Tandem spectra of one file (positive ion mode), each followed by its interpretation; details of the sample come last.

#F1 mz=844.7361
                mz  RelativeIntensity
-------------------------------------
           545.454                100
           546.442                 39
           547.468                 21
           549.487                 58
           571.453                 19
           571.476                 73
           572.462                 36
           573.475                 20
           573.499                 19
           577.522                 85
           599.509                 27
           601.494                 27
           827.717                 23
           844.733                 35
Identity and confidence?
The ion is C53H98NO6+. Retention time: 8.1 min. Collision energy 20.
Annotated peaks: m/z 545.454 C35H61O4+; m/z 549.487 C35H65O4+; m/z 573.475 C36H63NO4+•; m/z 577.522 C37H69O4+; m/z 827.717 C53H95O6+; m/z 844.733 C53H98NO6+ precursor

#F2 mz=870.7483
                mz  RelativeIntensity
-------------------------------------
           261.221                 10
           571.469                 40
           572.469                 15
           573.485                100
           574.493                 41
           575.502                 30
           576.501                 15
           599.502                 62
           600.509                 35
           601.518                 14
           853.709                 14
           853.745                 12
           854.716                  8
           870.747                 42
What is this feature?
[M+NH4]+ of TG 52:5, C55H96O6 (rule-based lipid annotation). Retention time: 8.1 min. Collision energy 20.
Annotated peaks: m/z 261.221 C18H29O+; m/z 571.469 C37H63O4+; m/z 572.469 C36H62NO4+; m/z 573.485 C37H65O4+; m/z 574.493 C37H66O4+•; m/z 575.502 C37H67O4+; m/z 576.501 C36H66NO4+; m/z 599.502 C39H67O4+; m/z 600.509 C39H68O4+•; m/z 601.518 C39H69O4+; m/z 870.747 C55H100NO6+ precursor

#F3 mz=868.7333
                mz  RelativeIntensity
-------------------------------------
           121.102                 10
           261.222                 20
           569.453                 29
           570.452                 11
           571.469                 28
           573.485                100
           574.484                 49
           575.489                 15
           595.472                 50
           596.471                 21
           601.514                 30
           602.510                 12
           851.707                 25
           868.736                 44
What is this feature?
The ion is C55H98NO6+. Retention time: 7.9 min. Collision energy 20.
Annotated peaks: m/z 261.222 C18H29O+; m/z 570.452 C36H60NO4+; m/z 571.469 C37H63O4+; m/z 573.485 C37H65O4+; m/z 574.484 C36H64NO4+; m/z 595.472 C39H63O4+; m/z 596.471 C38H62NO4+; m/z 851.707 C55H95O6+; m/z 868.736 C55H98NO6+ precursor

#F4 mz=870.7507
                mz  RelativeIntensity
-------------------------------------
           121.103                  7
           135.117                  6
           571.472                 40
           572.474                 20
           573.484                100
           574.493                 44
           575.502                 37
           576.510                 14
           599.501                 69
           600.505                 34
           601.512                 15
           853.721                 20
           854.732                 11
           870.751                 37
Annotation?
triacylglycerol; TG 52:5; C55H96O6; [M+NH4]+. Retention time: 8.1 min. Collision energy 20.
Annotated peaks: m/z 135.117 C10H15+; m/z 571.472 C37H63O4+; m/z 573.484 C37H65O4+; m/z 574.493 C37H66O4+•; m/z 575.502 C37H67O4+; m/z 576.510 C37H68O4+•; m/z 599.501 C39H67O4+; m/z 854.732 C55H98O6+•; m/z 870.751 C55H100NO6+ precursor

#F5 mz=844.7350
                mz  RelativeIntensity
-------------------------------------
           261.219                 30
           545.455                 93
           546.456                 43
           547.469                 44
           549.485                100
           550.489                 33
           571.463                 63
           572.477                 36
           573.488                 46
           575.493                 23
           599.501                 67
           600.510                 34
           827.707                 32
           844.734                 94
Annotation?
The ion is C53H98NO6+. Retention time: 8.1 min. Collision energy 20.
Annotated peaks: m/z 545.455 C35H61O4+; m/z 547.469 C35H63O4+; m/z 549.485 C35H65O4+; m/z 571.463 C36H61NO4+•; m/z 572.477 C37H64O4+•; m/z 573.488 C37H65O4+; m/z 575.493 C36H65NO4+•; m/z 599.501 C39H67O4+; m/z 600.510 C39H68O4+•; m/z 844.734 C53H98NO6+ precursor

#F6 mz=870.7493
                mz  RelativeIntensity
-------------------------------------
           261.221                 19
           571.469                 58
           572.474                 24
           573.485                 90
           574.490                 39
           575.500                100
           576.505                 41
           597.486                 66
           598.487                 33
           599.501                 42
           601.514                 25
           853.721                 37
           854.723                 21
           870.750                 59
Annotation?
The ion is C55H100NO6+. Retention time: 8.2 min. Collision energy 20.
Annotated peaks: m/z 261.221 C18H29O+; m/z 571.469 C37H63O4+; m/z 573.485 C37H65O4+; m/z 575.500 C37H67O4+; m/z 597.486 C39H65O4+; m/z 599.501 C39H67O4+; m/z 854.723 C54H96NO6+; m/z 870.750 C55H100NO6+ precursor

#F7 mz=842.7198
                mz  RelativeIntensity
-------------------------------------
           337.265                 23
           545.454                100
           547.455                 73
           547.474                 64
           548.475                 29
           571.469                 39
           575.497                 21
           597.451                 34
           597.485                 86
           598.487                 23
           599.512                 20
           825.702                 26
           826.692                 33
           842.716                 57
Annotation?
Formula only (level 4): ion C53H96NO6+; adduct uncertain. Retention time: 7.8 min. Collision energy 20.
Annotated peaks: m/z 545.454 C35H61O4+; m/z 547.474 C35H63O4+; m/z 571.469 C37H63O4+; m/z 597.485 C39H65O4+; m/z 825.702 C53H93O6+; m/z 826.692 C52H92NO6+; m/z 842.716 C53H96NO6+ precursor

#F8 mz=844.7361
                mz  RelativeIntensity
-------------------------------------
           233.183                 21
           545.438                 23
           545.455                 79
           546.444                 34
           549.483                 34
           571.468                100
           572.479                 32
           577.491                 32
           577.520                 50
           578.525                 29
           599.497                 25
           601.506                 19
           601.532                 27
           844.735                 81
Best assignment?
Level 3: TG 50:4 | C53H94O6 | [M+NH4]+. Retention time: 8.1 min. Collision energy 20.
Annotated peaks: m/z 545.455 C35H61O4+; m/z 572.479 C37H64O4+•; m/z 577.520 C37H69O4+; m/z 601.506 C38H67NO4+•; m/z 844.735 C53H98NO6+ precursor

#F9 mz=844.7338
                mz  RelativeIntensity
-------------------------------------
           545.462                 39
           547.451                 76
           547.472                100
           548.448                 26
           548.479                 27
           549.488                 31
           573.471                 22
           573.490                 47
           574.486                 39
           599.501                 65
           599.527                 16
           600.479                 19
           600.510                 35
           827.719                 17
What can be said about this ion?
The ion is C53H98NO6+. Retention time: 8.0 min. Collision energy 20.
Annotated peaks: m/z 547.472 C35H63O4+; m/z 548.479 C35H64O4+•; m/z 549.488 C35H65O4+; m/z 573.490 C37H65O4+; m/z 574.486 C36H64NO4+; m/z 599.501 C39H67O4+; m/z 599.527 C36H71O6+; m/z 600.510 C39H68O4+•

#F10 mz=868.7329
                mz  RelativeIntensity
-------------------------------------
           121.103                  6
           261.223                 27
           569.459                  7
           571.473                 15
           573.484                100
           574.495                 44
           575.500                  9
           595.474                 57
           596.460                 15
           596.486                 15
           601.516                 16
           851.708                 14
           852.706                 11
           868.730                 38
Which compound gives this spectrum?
[M+NH4]+ of TG 52:6, C55H94O6 (rule-based lipid annotation). Retention time: 7.9 min. Collision energy 20.
Annotated peaks: m/z 261.223 C18H29O+; m/z 569.459 C37H61O4+; m/z 571.473 C37H63O4+; m/z 573.484 C37H65O4+; m/z 574.495 C37H66O4+•; m/z 595.474 C39H63O4+; m/z 596.486 C35H66NO6+; m/z 601.516 C39H69O4+; m/z 851.708 C55H95O6+; m/z 852.706 C54H94NO6+; m/z 868.730 C55H98NO6+ precursor

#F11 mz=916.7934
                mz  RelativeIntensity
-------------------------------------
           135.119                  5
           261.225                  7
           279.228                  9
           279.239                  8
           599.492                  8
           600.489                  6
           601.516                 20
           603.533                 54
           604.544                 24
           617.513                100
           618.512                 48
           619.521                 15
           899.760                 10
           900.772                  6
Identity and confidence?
The ion is C57H106NO7+. Retention time: 7.7 min. Collision energy 20.
Annotated peaks: m/z 601.516 C39H69O4+; m/z 603.533 C39H71O4+; m/z 604.544 C39H72O4+•; m/z 617.513 C39H69O5+; m/z 618.512 C38H68NO5+; m/z 619.521 C38H69NO5+•

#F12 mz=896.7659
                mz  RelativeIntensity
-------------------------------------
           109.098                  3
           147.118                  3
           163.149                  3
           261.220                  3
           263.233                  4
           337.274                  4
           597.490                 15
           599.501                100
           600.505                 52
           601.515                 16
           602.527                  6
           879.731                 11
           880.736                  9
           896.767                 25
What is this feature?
[M+NH4]+ of TG 54:6, C57H98O6 (rule-based lipid annotation). Retention time: 8.2 min. Collision energy 20.
Annotated peaks: m/z 337.274 C21H37O3+; m/z 597.490 C39H65O4+; m/z 599.501 C39H67O4+; m/z 880.736 C56H98NO6+; m/z 896.767 C57H102NO6+ precursor

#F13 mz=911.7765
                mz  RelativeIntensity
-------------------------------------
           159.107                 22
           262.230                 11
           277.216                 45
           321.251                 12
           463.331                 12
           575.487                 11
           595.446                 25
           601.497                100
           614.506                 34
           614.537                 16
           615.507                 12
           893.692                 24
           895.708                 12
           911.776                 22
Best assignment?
The ion is C57H103N2O6+. Another ion of the same compound would help confirm this. Retention time: 8.2 min. Collision energy 20.
Annotated peaks: m/z 262.230 C18H30O+•; m/z 277.216 C18H29O2+; m/z 463.331 C30H43N2O2+; m/z 601.497 C37H65N2O4+; m/z 614.537 C36H72NO6+; m/z 911.776 C57H103N2O6+ precursor

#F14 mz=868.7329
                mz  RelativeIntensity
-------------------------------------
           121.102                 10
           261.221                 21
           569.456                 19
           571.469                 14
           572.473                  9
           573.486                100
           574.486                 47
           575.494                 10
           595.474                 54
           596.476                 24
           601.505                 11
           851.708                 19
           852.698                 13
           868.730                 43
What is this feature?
The ion is C55H98NO6+. Retention time: 7.9 min. Collision energy 20.
Annotated peaks: m/z 121.102 C9H13+; m/z 261.221 C18H29O+; m/z 569.456 C37H61O4+; m/z 571.469 C37H63O4+; m/z 573.486 C37H65O4+; m/z 574.486 C36H64NO4+; m/z 595.474 C39H63O4+; m/z 601.505 C38H67NO4+•; m/z 851.708 C55H95O6+; m/z 868.730 C55H98NO6+ precursor

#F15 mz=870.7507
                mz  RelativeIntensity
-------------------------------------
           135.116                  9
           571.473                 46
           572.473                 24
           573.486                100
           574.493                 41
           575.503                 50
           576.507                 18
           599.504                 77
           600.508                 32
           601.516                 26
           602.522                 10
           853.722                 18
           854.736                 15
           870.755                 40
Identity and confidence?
triacylglycerol; TG 52:5; C55H96O6; [M+NH4]+. Only the total of carbons and double bonds is known. Retention time: 8.1 min. Collision energy 20.
Annotated peaks: m/z 135.116 C10H15+; m/z 571.473 C37H63O4+; m/z 573.486 C37H65O4+; m/z 574.493 C37H66O4+•; m/z 575.503 C37H67O4+; m/z 599.504 C39H67O4+; m/z 601.516 C39H69O4+; m/z 854.736 C55H98O6+•; m/z 870.755 C55H100NO6+ precursor

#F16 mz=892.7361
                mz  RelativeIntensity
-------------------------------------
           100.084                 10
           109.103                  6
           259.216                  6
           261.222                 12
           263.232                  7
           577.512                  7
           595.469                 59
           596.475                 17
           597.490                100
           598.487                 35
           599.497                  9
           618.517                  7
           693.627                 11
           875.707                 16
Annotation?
triacylglycerol; TG 54:8; C57H94O6; [M+NH4]+. Only the total of carbons and double bonds is known. Retention time: 7.7 min. Collision energy 20.
Annotated peaks: m/z 261.222 C18H29O+; m/z 595.469 C39H63O4+; m/z 597.490 C39H65O4+

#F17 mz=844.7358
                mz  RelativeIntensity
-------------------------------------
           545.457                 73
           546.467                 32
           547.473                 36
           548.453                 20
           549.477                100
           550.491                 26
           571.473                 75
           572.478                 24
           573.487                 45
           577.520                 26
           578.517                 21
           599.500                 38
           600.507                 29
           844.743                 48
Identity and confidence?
The ion is C53H98NO6+. Retention time: 8.1 min. Collision energy 20.
Annotated peaks: m/z 545.457 C35H61O4+; m/z 546.467 C35H62O4+•; m/z 547.473 C35H63O4+; m/z 549.477 C34H63NO4+•; m/z 571.473 C37H63O4+; m/z 573.487 C37H65O4+; m/z 577.520 C37H69O4+; m/z 578.517 C36H68NO4+; m/z 599.500 C39H67O4+; m/z 844.743 C53H98NO6+ precursor

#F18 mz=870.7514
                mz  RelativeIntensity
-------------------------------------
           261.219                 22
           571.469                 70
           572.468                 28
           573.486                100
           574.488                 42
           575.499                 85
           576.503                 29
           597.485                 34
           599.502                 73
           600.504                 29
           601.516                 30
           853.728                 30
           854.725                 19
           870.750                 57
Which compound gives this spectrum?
The ion is C55H100NO6+. Likely class: Glycerolipids. Retention time: 8.1 min. Collision energy 20.
Annotated peaks: m/z 571.469 C37H63O4+; m/z 572.468 C36H62NO4+; m/z 573.486 C37H65O4+; m/z 597.485 C39H65O4+; m/z 599.502 C39H67O4+; m/z 601.516 C39H69O4+; m/z 853.728 C55H97O6+; m/z 854.725 C54H96NO6+; m/z 870.750 C55H100NO6+ precursor

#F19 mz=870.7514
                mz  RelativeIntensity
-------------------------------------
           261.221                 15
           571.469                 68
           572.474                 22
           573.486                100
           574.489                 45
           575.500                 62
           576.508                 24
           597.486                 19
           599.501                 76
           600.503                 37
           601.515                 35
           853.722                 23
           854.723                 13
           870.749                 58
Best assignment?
Level 3: TG 52:5 | C55H96O6 | [M+NH4]+. Retention time: 8.1 min. Collision energy 20.
Annotated peaks: m/z 261.221 C18H29O+; m/z 571.469 C37H63O4+; m/z 573.486 C37H65O4+; m/z 575.500 C37H67O4+; m/z 576.508 C37H68O4+•; m/z 597.486 C39H65O4+; m/z 599.501 C39H67O4+; m/z 601.515 C39H69O4+; m/z 854.723 C54H96NO6+; m/z 870.749 C55H100NO6+ precursor

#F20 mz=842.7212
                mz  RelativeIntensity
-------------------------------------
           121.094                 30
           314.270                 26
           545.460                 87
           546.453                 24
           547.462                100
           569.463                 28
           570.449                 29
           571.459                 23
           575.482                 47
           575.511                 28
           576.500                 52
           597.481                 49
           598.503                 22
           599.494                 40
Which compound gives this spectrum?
The ion is C53H96NO6+. Retention time: 7.8 min. Collision energy 20.
Annotated peaks: m/z 314.270 C18H36NO3+; m/z 545.460 C35H61O4+; m/z 546.453 C34H60NO4+; m/z 547.462 C34H61NO4+•; m/z 570.449 C36H60NO4+; m/z 571.459 C36H61NO4+•; m/z 576.500 C36H66NO4+; m/z 598.503 C35H68NO6+; m/z 599.494 C38H65NO4+•

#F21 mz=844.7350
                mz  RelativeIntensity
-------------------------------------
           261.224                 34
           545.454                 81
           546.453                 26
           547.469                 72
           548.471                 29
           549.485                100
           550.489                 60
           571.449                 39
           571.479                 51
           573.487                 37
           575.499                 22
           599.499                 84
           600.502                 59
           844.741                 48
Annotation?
The ion is C53H98NO6+. Retention time: 8.1 min. Collision energy 20.
Annotated peaks: m/z 545.454 C35H61O4+; m/z 546.453 C34H60NO4+; m/z 547.469 C35H63O4+; m/z 549.485 C35H65O4+; m/z 573.487 C37H65O4+; m/z 600.502 C38H66NO4+; m/z 844.741 C53H98NO6+ precursor

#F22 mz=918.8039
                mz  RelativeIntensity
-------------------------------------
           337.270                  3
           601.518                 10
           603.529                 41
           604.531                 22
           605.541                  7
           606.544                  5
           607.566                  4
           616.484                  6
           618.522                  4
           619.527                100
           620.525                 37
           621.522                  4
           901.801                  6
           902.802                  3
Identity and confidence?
The ion is C57H108NO7+. Retention time: 7.9 min. Collision energy 20.
Annotated peaks: m/z 601.518 C39H69O4+; m/z 604.531 C38H70NO4+; m/z 606.544 C38H72NO4+; m/z 619.527 C39H71O5+; m/z 620.525 C38H70NO5+

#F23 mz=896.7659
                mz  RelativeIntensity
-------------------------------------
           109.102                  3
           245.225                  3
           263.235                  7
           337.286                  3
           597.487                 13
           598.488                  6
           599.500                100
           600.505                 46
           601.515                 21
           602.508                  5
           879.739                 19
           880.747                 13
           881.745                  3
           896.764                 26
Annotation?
[M+NH4]+ of TG 54:6, C57H98O6 (rule-based lipid annotation). Retention time: 8.2 min. Collision energy 20.
Annotated peaks: m/z 263.235 C18H31O+; m/z 597.487 C39H65O4+; m/z 879.739 C57H99O6+; m/z 880.747 C57H100O6+•; m/z 896.764 C57H102NO6+ precursor

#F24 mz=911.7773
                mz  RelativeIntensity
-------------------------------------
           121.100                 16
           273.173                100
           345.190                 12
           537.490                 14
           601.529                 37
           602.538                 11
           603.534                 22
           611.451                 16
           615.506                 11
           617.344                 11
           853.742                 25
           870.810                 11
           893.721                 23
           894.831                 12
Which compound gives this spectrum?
The ion is C57H103N2O6+. Another ion of the same compound would help confirm this. Retention time: 8.2 min. Collision energy 20.
Annotated peaks: m/z 273.173 C17H23NO2+•; m/z 537.490 C34H65O4+; m/z 601.529 C38H69N2O3+; m/z 611.451 C38H61NO5+•; m/z 615.506 C38H67N2O4+; m/z 853.742 C54H97N2O5+

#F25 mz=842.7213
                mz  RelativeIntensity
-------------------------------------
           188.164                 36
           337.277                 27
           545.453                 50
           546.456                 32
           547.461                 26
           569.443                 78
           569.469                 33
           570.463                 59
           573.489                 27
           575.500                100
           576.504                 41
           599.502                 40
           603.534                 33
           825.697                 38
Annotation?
The ion is C53H96NO6+. Retention time: 7.8 min. Collision energy 20.
Annotated peaks: m/z 188.164 C10H22NO2+; m/z 337.277 C24H35N+•; m/z 547.461 C34H61NO4+•; m/z 569.443 C36H59NO4+•; m/z 570.463 C37H62O4+•; m/z 573.489 C37H65O4+; m/z 575.500 C37H67O4+; m/z 599.502 C39H67O4+; m/z 603.534 C39H71O4+; m/z 825.697 C53H93O6+

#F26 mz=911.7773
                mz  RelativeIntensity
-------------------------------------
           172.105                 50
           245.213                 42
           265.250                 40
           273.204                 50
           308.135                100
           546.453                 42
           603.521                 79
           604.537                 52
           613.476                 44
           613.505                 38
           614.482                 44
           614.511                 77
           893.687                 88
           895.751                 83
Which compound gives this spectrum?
The ion is C57H103N2O6+. Another ion of the same compound would help confirm this. Retention time: 8.1 min. Collision energy 20.
Annotated peaks: m/z 245.213 C17H27N+•; m/z 273.204 C15H29O4+; m/z 308.135 C15H20N2O5+•; m/z 546.453 C34H60NO4+; m/z 603.521 C38H69NO4+•; m/z 613.505 C39H67NO4+•; m/z 614.482 C38H64NO5+; m/z 614.511 C39H68NO4+; m/z 895.751 C56H99N2O6+

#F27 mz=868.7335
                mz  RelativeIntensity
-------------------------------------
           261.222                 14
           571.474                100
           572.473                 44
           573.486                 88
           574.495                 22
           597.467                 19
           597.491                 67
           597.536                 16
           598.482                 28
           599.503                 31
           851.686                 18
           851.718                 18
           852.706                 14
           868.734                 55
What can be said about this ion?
The ion is C55H98NO6+. Retention time: 7.8 min. Collision energy 20.
Annotated peaks: m/z 261.222 C18H29O+; m/z 571.474 C37H63O4+; m/z 573.486 C37H65O4+; m/z 574.495 C37H66O4+•; m/z 597.491 C39H65O4+; m/z 598.482 C38H64NO4+; m/z 599.503 C39H67O4+; m/z 852.706 C54H94NO6+; m/z 868.734 C55H98NO6+ precursor

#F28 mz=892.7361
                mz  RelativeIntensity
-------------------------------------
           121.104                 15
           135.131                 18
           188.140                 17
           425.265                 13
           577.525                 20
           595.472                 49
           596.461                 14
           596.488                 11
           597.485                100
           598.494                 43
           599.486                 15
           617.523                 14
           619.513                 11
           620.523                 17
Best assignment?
[M+NH4]+ of TG 54:8, C57H94O6 (rule-based lipid annotation). Retention time: 7.8 min. Collision energy 20.
Annotated peaks: m/z 577.525 C40H67NO+•; m/z 595.472 C39H63O4+; m/z 596.488 C35H66NO6+; m/z 597.485 C39H65O4+; m/z 598.494 C39H66O4+•; m/z 620.523 C38H70NO5+

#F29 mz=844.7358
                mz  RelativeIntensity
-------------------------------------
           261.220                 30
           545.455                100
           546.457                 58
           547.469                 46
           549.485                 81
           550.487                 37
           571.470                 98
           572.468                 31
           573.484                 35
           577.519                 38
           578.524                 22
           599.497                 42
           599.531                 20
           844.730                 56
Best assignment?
Precursor ion composition C53H98NO6+; no structure assigned. Retention time: 8.1 min. Collision energy 20.
Annotated peaks: m/z 545.455 C35H61O4+; m/z 547.469 C35H63O4+; m/z 549.485 C35H65O4+; m/z 571.470 C37H63O4+; m/z 572.468 C36H62NO4+; m/z 577.519 C37H69O4+; m/z 599.531 C39H69NO3+•; m/z 844.730 C53H98NO6+ precursor

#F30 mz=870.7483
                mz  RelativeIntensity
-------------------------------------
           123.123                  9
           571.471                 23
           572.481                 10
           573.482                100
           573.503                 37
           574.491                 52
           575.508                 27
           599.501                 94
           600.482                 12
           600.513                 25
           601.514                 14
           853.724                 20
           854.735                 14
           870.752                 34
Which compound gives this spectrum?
[M+NH4]+ of TG 52:5, C55H96O6 (rule-based lipid annotation). Retention time: 8.1 min. Collision energy 20.
Annotated peaks: m/z 571.471 C37H63O4+; m/z 599.501 C39H67O4+; m/z 600.513 C39H68O4+•; m/z 853.724 C55H97O6+; m/z 854.735 C55H98O6+•; m/z 870.752 C55H100NO6+ precursor

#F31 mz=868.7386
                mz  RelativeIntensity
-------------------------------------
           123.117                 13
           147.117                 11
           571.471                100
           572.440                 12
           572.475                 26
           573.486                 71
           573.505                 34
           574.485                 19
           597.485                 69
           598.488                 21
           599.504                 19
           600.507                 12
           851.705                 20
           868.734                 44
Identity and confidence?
The ion is C55H98NO6+. Retention time: 7.8 min. Collision energy 20.
Annotated peaks: m/z 123.117 C9H15+; m/z 147.117 C11H15+; m/z 571.471 C37H63O4+; m/z 573.486 C37H65O4+; m/z 574.485 C36H64NO4+; m/z 597.485 C39H65O4+; m/z 599.504 C39H67O4+; m/z 868.734 C55H98NO6+ precursor

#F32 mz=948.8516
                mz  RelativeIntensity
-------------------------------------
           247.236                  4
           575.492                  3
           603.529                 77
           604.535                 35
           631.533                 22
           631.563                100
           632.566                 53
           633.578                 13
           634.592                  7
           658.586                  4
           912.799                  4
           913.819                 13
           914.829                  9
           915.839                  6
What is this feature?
C59H110O7, [M+NH4]+: TG 56:2;O or an isomer (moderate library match). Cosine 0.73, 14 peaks. Retention time: 8.0 min. Collision energy 20.
Annotated peaks: m/z 631.563 C41H75O4+; m/z 633.578 C41H77O4+; m/z 913.819 C59H109O6+

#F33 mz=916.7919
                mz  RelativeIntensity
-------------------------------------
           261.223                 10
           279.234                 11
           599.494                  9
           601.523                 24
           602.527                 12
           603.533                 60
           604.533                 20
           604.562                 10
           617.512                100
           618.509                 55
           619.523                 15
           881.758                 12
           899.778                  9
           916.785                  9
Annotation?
The ion is C57H106NO7+. Retention time: 7.7 min. Collision energy 20.
Annotated peaks: m/z 261.223 C18H29O+; m/z 603.533 C39H71O4+; m/z 604.533 C38H70NO4+; m/z 617.512 C39H69O5+; m/z 618.509 C38H68NO5+; m/z 881.758 C57H101O6+

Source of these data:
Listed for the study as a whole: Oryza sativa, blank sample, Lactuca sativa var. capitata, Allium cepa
Acquired on: Waters Xevo G2 Q-Tof
This injection: organism: Brassica napus; cultivar: Kizakino natane; tissue: seed
Dataset: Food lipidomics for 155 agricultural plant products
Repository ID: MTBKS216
